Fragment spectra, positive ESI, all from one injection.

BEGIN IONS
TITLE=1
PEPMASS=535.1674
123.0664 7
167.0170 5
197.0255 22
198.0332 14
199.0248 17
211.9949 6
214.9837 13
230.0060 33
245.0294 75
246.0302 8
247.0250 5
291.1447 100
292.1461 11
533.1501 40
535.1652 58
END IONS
Not annotated. Retention 7.6 min.

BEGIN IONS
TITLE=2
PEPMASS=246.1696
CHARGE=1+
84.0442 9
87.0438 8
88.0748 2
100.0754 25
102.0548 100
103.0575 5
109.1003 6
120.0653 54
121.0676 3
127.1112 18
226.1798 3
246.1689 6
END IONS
Composition C12H24NO4+; not identified further. Confidence 1.00. Retention 7.6 min.
Peak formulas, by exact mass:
- 84.0442 C4H6NO+ (loss of C8H18O3)
- 87.0438 C4H7O2+ (loss of C8H17NO2)
- 100.0754 C5H10NO+ (loss of C7H14O3)
- 102.0548 C4H8NO2+ (loss of C8H16O2)
- 109.1003 C8H13+ (loss of C4H11NO4)
- 120.0653 C4H10NO3+ (loss of C8H14O)
- 127.1112 C8H15O+ (loss of C4H9NO3)
- 246.1689 precursor

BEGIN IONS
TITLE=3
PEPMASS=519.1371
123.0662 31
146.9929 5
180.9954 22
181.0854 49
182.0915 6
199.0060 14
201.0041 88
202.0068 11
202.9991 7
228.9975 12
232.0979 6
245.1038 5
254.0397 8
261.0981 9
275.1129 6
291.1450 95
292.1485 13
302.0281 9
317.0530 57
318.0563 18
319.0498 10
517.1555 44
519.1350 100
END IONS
Unassigned. Retention 7.7 min.

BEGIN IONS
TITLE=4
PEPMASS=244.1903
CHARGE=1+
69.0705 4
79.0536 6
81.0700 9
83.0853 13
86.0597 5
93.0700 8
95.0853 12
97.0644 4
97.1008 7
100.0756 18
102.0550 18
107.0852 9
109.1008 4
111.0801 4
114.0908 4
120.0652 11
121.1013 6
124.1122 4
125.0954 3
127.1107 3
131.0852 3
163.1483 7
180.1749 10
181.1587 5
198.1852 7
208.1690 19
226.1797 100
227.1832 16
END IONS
Ion C13H26NO3+, likely [M+H]+ of C13H25NO3; structure open. Class: Fatty Acyls. Confidence 0.95. Retention 7.8 min.
Ranked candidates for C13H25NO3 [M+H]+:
- 13-amino-13-oxotridecanoic acid, NC(=O)CCCCCCCCCCCC(=O)O (in silico), p=0.21
- not listed, p=0.79
Peak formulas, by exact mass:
- 79.0536 C6H7+ (loss of C7H19NO3)
- 81.0700 C6H9+ (loss of C7H17NO3)
- 83.0853 C6H11+ (loss of C7H15NO3)
- 86.0597 C4H8NO+ (loss of C9H18O2)
- 93.0700 C7H9+ (loss of C6H17NO3)
- 95.0853 C7H11+ (loss of C6H15NO3)
- 97.0644 C6H9O+ (loss of C7H17NO2)
- 97.1008 C7H13+ (loss of C6H13NO3)
- 100.0756 C5H10NO+ (loss of C8H16O2)
- 102.0550 C4H8NO2+ (loss of C9H18O)
- 107.0852 C8H11+ (loss of C5H15NO3)
- 109.1008 C8H13+ (loss of C5H13NO3)
- 114.0908 C6H12NO+ (loss of C7H14O2)
- 120.0652 C4H10NO3+ (loss of C9H16)
- 121.1013 C9H13+ (loss of C4H13NO3)
- 163.1483 C12H19+ (loss of CH7NO3)
- 180.1749 C12H22N+ (loss of CH2O2 + H2O)
- 181.1587 C12H21O+ (loss of CH5NO2)
- 198.1852 C12H24NO+ (loss of CH2O2)
- 208.1690 C13H22NO+ (loss of 2 H2O)
- 226.1797 C13H24NO2+ (loss of H2O)

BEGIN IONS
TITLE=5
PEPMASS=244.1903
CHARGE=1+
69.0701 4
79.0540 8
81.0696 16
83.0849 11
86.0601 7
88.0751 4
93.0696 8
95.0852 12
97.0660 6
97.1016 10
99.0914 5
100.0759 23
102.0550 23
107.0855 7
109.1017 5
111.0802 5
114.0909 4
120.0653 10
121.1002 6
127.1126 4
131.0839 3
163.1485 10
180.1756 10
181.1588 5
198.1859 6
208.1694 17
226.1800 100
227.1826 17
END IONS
Ion C13H26NO3+, likely [M+H]+ of C13H25NO3; structure open. Class: Fatty Acyls. Confidence 0.94. Retention 7.8 min.
Ranked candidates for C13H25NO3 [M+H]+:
- 13-amino-13-oxotridecanoic acid, NC(=O)CCCCCCCCCCCC(=O)O (in silico), p=0.21
- not listed, p=0.79
Peak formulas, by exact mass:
- 69.0701 C5H9+ (loss of C8H17NO3)
- 79.0540 C6H7+ (loss of C7H19NO3)
- 81.0696 C6H9+ (loss of C7H17NO3)
- 83.0849 C6H11+ (loss of C7H15NO3)
- 86.0601 C4H8NO+ (loss of C9H18O2)
- 88.0751 C4H10NO+ (loss of C9H16O2)
- 93.0696 C7H9+ (loss of C6H17NO3)
- 95.0852 C7H11+ (loss of C6H15NO3)
- 97.1016 C7H13+ (loss of C6H13NO3)
- 100.0759 C5H10NO+ (loss of C8H16O2)
- 102.0550 C4H8NO2+ (loss of C9H18O)
- 107.0855 C8H11+ (loss of C5H15NO3)
- 109.1017 C8H13+ (loss of C5H13NO3)
- 111.0802 C7H11O+ (loss of C6H15NO2)
- 120.0653 C4H10NO3+ (loss of C9H16)
- 121.1002 C9H13+ (loss of C4H13NO3)
- 163.1485 C12H19+ (loss of CH7NO3)
- 181.1588 C12H21O+ (loss of CH5NO2)
- 208.1694 C13H22NO+ (loss of 2 H2O)
- 226.1800 C13H24NO2+ (loss of H2O)

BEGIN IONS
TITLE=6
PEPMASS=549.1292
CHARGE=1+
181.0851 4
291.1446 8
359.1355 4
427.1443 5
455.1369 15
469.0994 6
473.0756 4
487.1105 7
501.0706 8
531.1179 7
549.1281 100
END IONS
Formula only (level 4): C18H19F3N8O9, [M+H]+. Retention 7.8 min.
Peak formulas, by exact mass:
- 181.0851 C10H13O3+
- 427.1443 C16H18F3N8O3+ (loss of C2H2O6)
- 469.0994 C16H15F2N8O7+ (loss of C2H5FO2)
- 473.0756 C15H12F3N8O7+ (loss of C3H8O2)
- 487.1105 C16H17F2N8O8+ (loss of C2H3FO)
- 501.0706 C16H12F3N8O8+ (loss of C2H8O)
- 531.1179 C18H18F3N8O8+ (loss of H2O)
- 549.1281 precursor

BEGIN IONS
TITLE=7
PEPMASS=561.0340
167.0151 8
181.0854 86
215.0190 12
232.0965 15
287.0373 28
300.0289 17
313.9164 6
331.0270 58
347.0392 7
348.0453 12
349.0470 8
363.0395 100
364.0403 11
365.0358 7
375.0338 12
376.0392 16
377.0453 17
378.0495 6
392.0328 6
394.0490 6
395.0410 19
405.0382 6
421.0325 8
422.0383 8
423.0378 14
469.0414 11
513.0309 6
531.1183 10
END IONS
Unassigned. Retention 8.1 min.

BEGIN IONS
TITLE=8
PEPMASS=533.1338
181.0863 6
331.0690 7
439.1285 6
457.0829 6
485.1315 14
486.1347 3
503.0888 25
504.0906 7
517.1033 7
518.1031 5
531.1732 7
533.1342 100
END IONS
Unknown. Retention 8.1 min.

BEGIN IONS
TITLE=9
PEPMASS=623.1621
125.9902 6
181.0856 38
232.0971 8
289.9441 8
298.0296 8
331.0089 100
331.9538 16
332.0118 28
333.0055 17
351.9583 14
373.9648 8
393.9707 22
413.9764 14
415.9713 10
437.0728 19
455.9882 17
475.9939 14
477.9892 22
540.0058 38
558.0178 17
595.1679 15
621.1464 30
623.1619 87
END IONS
Unknown. Retention 8.1 min.

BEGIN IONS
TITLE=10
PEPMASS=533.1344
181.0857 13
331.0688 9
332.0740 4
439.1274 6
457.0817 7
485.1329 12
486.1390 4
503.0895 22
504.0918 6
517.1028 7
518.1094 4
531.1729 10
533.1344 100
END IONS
No confident match or formula. Retention 8.2 min.

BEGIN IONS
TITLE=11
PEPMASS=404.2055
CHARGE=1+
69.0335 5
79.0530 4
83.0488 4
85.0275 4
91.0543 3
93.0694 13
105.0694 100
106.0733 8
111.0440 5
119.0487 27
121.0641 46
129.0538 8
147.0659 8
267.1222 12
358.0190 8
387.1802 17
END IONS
Ion C22H30NO6+, likely [M+NH4]+ of C22H26O6; structure open. Confidence 0.96. Retention 9.1 min.
Ranked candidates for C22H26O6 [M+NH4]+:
- Cc1ccc(C2OC3COC(c4ccc(C)cc4)OC3C(C(O)CO)O2)cc1, p=0.47
- Cc1cccc(C2OC3COC(c4cccc(C)c4)OC3C(C(O)CO)O2)c1, p=0.06
- Cc1ccccc1C1OC2COC(c3ccccc3C)OC2C(C(O)CO)O1, p=0.05
- Cc1ccc(C2OCC(C3OC(c4ccc(C)cc4)OC3C(O)CO)O2)cc1, p=0.04
- not listed, p=0.38
Peak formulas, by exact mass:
- 69.0335 C4H5O+
- 83.0488 C5H7O+
- 93.0694 C7H9+
- 105.0694 C8H9+
- 111.0440 C6H7O2+
- 119.0487 C8H7O+
- 121.0641 C8H9O+
- 129.0538 C6H9O3+
- 267.1222 C14H19O5+ (loss of C8H11NO)
- 387.1802 C22H27O6+ (loss of NH3)

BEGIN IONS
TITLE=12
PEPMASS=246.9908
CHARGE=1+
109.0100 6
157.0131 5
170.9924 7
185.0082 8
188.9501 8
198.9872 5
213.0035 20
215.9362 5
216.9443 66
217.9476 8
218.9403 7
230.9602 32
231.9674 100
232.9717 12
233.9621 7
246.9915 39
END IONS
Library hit: C1(SC)=C(SC)C(=O)C(SC)=CC1=O; C9H10O2S3; [M+H]+. Compound class: Organooxygen compounds. Retention 9.1 min.
Peak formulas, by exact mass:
- 185.0082 C8H9OS2+ (loss of CH2OS)
- 213.0035 C9H9O2S2+ (loss of H2S)
- 216.9443 C7H5O2S3+ (loss of C2H6)
- 230.9602 C8H7O2S3+ (loss of CH4)
- 231.9674 C8H8O2S3+•
- 246.9915 precursor

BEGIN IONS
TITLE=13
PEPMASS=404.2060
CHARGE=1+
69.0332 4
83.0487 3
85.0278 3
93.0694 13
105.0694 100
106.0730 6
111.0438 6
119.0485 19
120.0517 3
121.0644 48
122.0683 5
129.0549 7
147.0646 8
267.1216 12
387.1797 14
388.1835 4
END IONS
Composition C22H30NO6+; not identified further. Confidence 1.00. Retention 9.1 min.
Peak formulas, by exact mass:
- 93.0694 C7H9+
- 105.0694 C8H9+
- 111.0438 C6H7O2+
- 119.0485 C8H7O+
- 121.0644 C8H9O+
- 129.0549 C6H9O3+
- 147.0646 C6H11O4+
- 267.1216 C14H19O5+ (loss of C8H11NO)
- 387.1797 C22H27O6+ (loss of NH3)

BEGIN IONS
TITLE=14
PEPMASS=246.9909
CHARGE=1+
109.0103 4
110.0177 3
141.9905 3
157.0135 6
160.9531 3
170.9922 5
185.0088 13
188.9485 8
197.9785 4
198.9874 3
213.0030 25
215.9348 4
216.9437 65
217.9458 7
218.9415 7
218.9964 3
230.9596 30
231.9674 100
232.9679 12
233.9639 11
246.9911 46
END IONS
[M+H]+ of C9H10O2S3; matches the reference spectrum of CSC1=CC(=O)C(SC)=C(SC)C1=O. Retention 9.1 min.
Peak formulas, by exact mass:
- 185.0088 C8H9OS2+ (loss of CH2OS)
- 188.9485 C6H5OS3+ (loss of C3H6O)
- 213.0030 C9H9O2S2+ (loss of H2S)
- 216.9437 C7H5O2S3+ (loss of C2H6)
- 230.9596 C8H7O2S3+ (loss of CH4)
- 231.9674 C8H8O2S3+•
- 246.9911 precursor

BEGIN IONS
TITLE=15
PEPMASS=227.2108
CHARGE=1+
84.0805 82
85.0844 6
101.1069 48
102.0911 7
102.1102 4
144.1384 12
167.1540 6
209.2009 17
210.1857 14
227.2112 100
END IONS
Composition C13H27N2O+; not identified further. Confidence 1.00. Retention 9.2 min.
Peak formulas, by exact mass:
- 84.0805 C5H10N+ (loss of C8H17NO)
- 101.1069 C5H13N2+ (loss of C8H14O)
- 102.0911 C5H12NO+ (loss of C8H15N)
- 144.1384 C8H18NO+ (loss of C5H9N)
- 167.1540 C10H19N2+ (loss of C3H8O)
- 209.2009 C13H25N2+ (loss of H2O)
- 227.2112 precursor

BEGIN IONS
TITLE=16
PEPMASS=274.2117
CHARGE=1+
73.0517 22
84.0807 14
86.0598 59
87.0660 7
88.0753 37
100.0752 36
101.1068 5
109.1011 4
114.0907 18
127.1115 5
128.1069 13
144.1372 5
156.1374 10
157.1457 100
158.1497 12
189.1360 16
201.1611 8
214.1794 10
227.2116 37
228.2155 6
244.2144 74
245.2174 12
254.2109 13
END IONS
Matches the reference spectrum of Fragin. Formula C13H27N3O3, ion [M+H]+, structure CCCCCCCC(=O)NCC(C(C)C)[N+]([O-])=NO. Retention 9.2 min.
Peak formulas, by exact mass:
- 84.0807 C5H10N+ (loss of C8H18N2O3)
- 86.0598 C4H8NO+ (loss of C9H20N2O2)
- 88.0753 C4H10NO+ (loss of C9H18N2O2)
- 100.0752 C5H10NO+ (loss of C8H18N2O2)
- 101.1068 C5H13N2+ (loss of C8H15NO3)
- 109.1011 C8H13+ (loss of C5H15N3O3)
- 114.0907 C6H12NO+ (loss of C7H16N2O2)
- 127.1115 C8H15O+ (loss of C5H13N3O2)
- 128.1069 C7H14NO+ (loss of C6H14N2O2)
- 144.1372 C8H18NO+ (loss of C5H10N2O2)
- 156.1374 C9H18NO+ (loss of C4H10N2O2)
- 214.1794 C12H24NO2+ (loss of CH4N2O)

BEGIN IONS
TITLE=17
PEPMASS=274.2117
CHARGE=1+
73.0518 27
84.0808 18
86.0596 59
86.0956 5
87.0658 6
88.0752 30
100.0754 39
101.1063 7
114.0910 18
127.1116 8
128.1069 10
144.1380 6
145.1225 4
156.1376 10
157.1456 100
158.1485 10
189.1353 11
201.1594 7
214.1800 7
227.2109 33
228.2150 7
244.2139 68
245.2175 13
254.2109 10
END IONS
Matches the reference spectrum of Fragin. Formula C13H27N3O3, ion [M+H]+, structure CCCCCCCC(=O)NCC(C(C)C)[N+]([O-])=NO. Isomers are not excluded. (Organic nitrogen compounds / Organonitrogen compounds). Retention 9.2 min.
Peak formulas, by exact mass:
- 84.0808 C5H10N+ (loss of C8H18N2O3)
- 86.0596 C4H8NO+ (loss of C9H20N2O2)
- 86.0956 C5H12N+ (loss of C8H16N2O3)
- 88.0752 C4H10NO+ (loss of C9H18N2O2)
- 100.0754 C5H10NO+ (loss of C8H18N2O2)
- 101.1063 C5H13N2+ (loss of C8H15NO3)
- 114.0910 C6H12NO+ (loss of C7H16N2O2)
- 127.1116 C8H15O+ (loss of C5H13N3O2)
- 128.1069 C7H14NO+ (loss of C6H14N2O2)
- 144.1380 C8H18NO+ (loss of C5H10N2O2)
- 145.1225 C8H17O2+ (loss of C5H11N3O)
- 156.1376 C9H18NO+ (loss of C4H10N2O2)
- 201.1594 C10H21N2O2+ (loss of C3H7NO)
- 214.1800 C12H24NO2+ (loss of CH4N2O)

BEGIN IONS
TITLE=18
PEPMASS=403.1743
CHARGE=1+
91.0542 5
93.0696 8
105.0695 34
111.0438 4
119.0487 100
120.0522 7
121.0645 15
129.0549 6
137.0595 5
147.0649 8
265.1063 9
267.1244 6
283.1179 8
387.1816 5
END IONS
Ion C22H27O7+, likely [M+H]+ of C22H26O7; structure open. Class: Benzene and substituted derivatives. Confidence 0.96. Retention 9.2 min.
Ranked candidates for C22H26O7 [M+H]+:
- Cc1ccc(C2OC3COC(c4ccc(CO)cc4)OC3C(C(O)CO)O2)cc1 (in silico), p=0.06
- Cc1ccc(C2OCC3OC(c4ccc(CO)cc4)OC(C(O)CO)C3O2)cc1 (in silico), p=0.04
- Cc1ccc(C(=O)OCC(O)C(O)C(O)C2COC(c3ccc(C)cc3)O2)cc1 (in silico), p=0.04
- not listed, p=0.86
Peak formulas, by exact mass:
- 91.0542 C7H7+
- 93.0696 C7H9+
- 105.0695 C8H9+
- 119.0487 C8H7O+
- 121.0645 C8H9O+
- 129.0549 C6H9O3+
- 137.0595 C8H9O2+
- 147.0649 C6H11O4+
- 265.1063 C14H17O5+ (loss of C8H10O2)

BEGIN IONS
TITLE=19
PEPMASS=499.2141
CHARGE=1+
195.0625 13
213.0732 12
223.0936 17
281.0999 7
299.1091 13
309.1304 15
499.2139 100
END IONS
Ion C22H36NaO11+, likely [M+Na]+ of C22H36O11; structure open. Confidence 0.98. Retention 9.3 min.
Ranked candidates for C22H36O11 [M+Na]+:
- CCOC(=O)CC(C)OC(=O)CC(C)OC(=O)CC(C)OC(=O)CC(C)OC(=O)CC(C)O (in silico), p=0.20
- not listed, p=0.80
Peak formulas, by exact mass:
- 195.0625 C8H12NaO4+
- 213.0732 C8H14NaO5+
- 223.0936 C10H16NaO4+
- 281.0999 C14H17O6+
- 299.1091 C12H20NaO7+
- 309.1304 C14H22NaO6+ (loss of C8H14O5)
- 499.2139 precursor

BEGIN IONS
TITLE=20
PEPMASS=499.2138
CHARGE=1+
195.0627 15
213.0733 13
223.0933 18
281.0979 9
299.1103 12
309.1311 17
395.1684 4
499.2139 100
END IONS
Ion C22H36NaO11+, likely [M+Na]+ of C22H36O11; structure open. Confidence 0.98. Retention 9.3 min.
Ranked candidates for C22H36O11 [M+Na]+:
- CCOC(=O)CC(C)OC(=O)CC(C)OC(=O)CC(C)OC(=O)CC(C)OC(=O)CC(C)O (in silico), p=0.20
- not listed, p=0.80
Peak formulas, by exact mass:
- 195.0627 C8H12NaO4+
- 213.0733 C8H14NaO5+
- 223.0933 C10H16NaO4+
- 281.0979 C12H18NaO6+
- 299.1103 C12H20NaO7+
- 309.1311 C16H21O6+ (loss of C6H15NaO5)
- 395.1684 C20H27O8+ (loss of C2H9NaO3)
- 499.2139 precursor

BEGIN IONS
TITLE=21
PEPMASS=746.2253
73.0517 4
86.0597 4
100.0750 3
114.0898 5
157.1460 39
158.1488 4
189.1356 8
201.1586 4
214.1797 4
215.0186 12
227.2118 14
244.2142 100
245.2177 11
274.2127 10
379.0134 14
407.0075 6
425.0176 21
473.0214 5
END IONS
No confident match or formula. Retention 9.4 min.

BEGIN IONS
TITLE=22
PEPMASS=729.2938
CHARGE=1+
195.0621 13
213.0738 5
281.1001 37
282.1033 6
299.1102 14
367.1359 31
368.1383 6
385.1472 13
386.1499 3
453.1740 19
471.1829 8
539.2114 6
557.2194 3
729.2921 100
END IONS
Ion C32H50NaO17+, likely [M+Na]+ of C32H50O17; structure open. Confidence 1.00. Retention 9.9 min.
Ranked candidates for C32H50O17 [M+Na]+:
- CC(O)CC(=O)OC(C)CC(=O)OC(C)CC(=O)OC(C)CC(=O)OC(C)CC(=O)OC(C)CC(=O)OC(C)CC(=O)OC(C)CC(=O)O (in silico), p=0.23
- not listed, p=0.77
Peak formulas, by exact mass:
- 195.0621 C8H12NaO4+
- 281.1001 C14H17O6+
- 299.1102 C12H20NaO7+
- 367.1359 C16H24NaO8+
- 385.1472 C18H25O9+
- 453.1740 C22H29O10+
- 539.2114 C26H35O12+ (loss of C6H15NaO5)
- 729.2921 precursor

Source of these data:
Organism or sample type: Burkholderia cenocepacia
Mass spectrometer: impact II
Strain: K56-2
Extract: ethyl acetate
Medium: M9 minimal medium
Genotype: hmgA mutant (pyomelanin-producing)
Method: positive mode, impact II
Study: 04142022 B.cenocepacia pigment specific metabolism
